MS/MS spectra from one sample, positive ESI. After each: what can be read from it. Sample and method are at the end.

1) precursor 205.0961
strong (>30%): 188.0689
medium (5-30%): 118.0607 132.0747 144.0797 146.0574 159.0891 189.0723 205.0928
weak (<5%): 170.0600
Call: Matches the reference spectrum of Tryptophan. Formula C11H12N2O2, ion [M+H]+, structure NC(Cc1c[nH]c2ccccc12)C(=O)O. Alternative with the same formula: O=C(O)CNCc1c[nH]c2ccccc12. RT = 79 s.
Peak formulas, by exact mass: 188.0689 C11H10NO2+ (loss of NH3); 170.0600 C11H8NO+ (loss of H2O + NH3); 144.0797 C10H10N+ (loss of CH3NO2)

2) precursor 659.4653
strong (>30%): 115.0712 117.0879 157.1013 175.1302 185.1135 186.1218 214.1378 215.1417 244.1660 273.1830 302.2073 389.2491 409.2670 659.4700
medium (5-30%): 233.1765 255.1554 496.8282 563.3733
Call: Formula only (level 4): C34H56F2N10O, [M+H]+. RT = 342 s.
Peak formulas, by exact mass: 659.4700 C34H57F2N10O+ (precursor); 563.3733 C27H45F2N10O+ (loss of C7H12); 214.1378 C12H18F2N+

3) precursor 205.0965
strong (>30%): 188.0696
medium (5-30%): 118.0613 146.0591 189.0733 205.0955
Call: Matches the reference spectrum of Tryptophan. Formula C11H12N2O2, ion [M+H]+, structure c1ccc2[nH]cc(CC(N)C(=O)O)c2c1. Could also be O=C(O)CNCc1c[nH]c2ccccc12. RT = 81 s.
Peak formulas, by exact mass: 205.0955 C11H13N2O2+ (precursor); 188.0696 C11H10NO2+ (loss of NH3); 146.0591 C9H8NO+ (loss of C2H5NO)

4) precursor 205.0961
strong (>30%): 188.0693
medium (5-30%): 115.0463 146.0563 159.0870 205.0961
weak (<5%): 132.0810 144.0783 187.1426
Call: Putatively Tryptophan (C11H12N2O2, [M+H]+): NC(Cc1c[nH]c2ccccc12)C(=O)O Ambiguous: O=C(O)CNCc1c[nH]c2ccccc12 fits too. (Organoheterocyclic compounds > Indoles and derivatives). RT = 78 s.
Peak formulas, by exact mass: 205.0961 C11H13N2O2+ (precursor); 188.0693 C11H10NO2+ (loss of NH3); 132.0810 C9H10N+ (loss of C2H3NO2)

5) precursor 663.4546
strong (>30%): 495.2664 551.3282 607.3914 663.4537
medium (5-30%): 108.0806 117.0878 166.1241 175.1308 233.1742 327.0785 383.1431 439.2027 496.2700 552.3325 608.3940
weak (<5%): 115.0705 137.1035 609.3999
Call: Formula C42H63O4P, ion [M+H]+. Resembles Tris(2,4-di-tert-butylphenyl)phosphate (CC(C)(C)c1ccc(OP(=O)(Oc2ccc(C(C)(C)C)cc2C(C)(C)C)Oc2ccc(C(C)(C)C)cc2C(C)(C)C)c(C(C)(C)C)c1) but not peak for peak; possibly an isomer. RT = 382 s.
Peak formulas, by exact mass: 663.4537 C42H64O4P+ (precursor); 607.3914 C38H56O4P+ (loss of C4H8); 551.3282 C34H48O4P+ (loss of C8H16); 495.2664 C30H40O4P+ (loss of C12H24); 439.2027 C26H32O4P+

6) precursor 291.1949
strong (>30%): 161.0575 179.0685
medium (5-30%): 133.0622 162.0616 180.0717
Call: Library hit: Octinoxate; C18H26O3; [M+H]+; CCCCC(CC)COC(=O)C=Cc1ccc(OC)cc1. Compound class: Phenylpropanoids and polyketides > Cinnamic acids and derivatives. RT = 312 s.
Peak formulas, by exact mass: 179.0685 C10H11O3+ (piece *OC(=O)C=Cc1ccc(OC)cc1); 161.0575 C10H9O2+ (piece *C(=O)C=Cc1ccc(OC)cc1)

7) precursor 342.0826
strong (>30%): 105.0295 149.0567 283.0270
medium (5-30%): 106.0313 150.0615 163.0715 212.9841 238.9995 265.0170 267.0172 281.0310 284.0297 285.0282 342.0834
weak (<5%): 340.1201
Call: No annotation. RT = 250 s

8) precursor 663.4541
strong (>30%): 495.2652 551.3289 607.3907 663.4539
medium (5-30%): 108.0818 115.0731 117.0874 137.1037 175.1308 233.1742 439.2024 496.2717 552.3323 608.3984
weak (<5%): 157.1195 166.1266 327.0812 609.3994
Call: C42H63O4P, [M+H]+: Tris(2,4-di-tert-butylphenyl)phosphate or an isomer (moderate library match). CC(C)(C)c1ccc(OP(=O)(Oc2ccc(C(C)(C)C)cc2C(C)(C)C)Oc2ccc(C(C)(C)C)cc2C(C)(C)C)c(C(C)(C)C)c1. RT = 381 s.
Peak formulas, by exact mass: 663.4539 C42H64O4P+ (precursor); 607.3907 C38H56O4P+ (loss of C4H8); 551.3289 C34H48O4P+ (loss of C8H16); 495.2652 C30H40O4P+ (loss of C12H24); 439.2024 C26H32O4P+

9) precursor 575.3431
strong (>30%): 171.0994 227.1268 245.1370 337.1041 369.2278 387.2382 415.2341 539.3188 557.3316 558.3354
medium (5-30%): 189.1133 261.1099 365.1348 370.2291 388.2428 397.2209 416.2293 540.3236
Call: Ion C29H51O11+, likely [M+H]+ of C29H50O11; structure open. Class: Glycerolipids. Estimated probability 0.93. RT = 235 s.
Peak formulas, by exact mass: 557.3316 C29H49O10+ (loss of H2O); 539.3188 C29H47O9+ (loss of 2 H2O); 415.2341 C21H35O8+ (loss of C8H16O3); 397.2209 C21H33O7+ (loss of C8H18O4); 387.2382 C20H35O7+ (loss of C9H16O4); 369.2278 C20H33O6+; 261.1099 C15H17O4+; 245.1370 C12H21O5+; 227.1268 C12H19O4+; 189.1133 C9H17O4+; 171.0994 C9H15O3+

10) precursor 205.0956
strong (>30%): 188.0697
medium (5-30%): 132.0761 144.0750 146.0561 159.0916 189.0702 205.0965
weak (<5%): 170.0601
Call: Tryptophan, C11H12N2O2, [M+H]+, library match (level 2). SMILES NC(Cc1c[nH]c2ccccc12)C(=O)O. Class: Organoheterocyclic compounds / Indoles and derivatives. RT = 80 s.
Peak formulas, by exact mass: 205.0965 C11H13N2O2+ (precursor); 188.0697 C11H10NO2+ (loss of NH3); 170.0601 C11H8NO+ (loss of H2O + NH3); 159.0916 C10H11N2+ tryptophan immonium

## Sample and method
Source: Homo sapiens
Instrument: maXis
Study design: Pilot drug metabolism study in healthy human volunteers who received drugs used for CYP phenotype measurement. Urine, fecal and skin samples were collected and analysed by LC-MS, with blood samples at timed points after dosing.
Run details: material: skin; clinical group: healthy
Data set: DrugMetabolism
Accession: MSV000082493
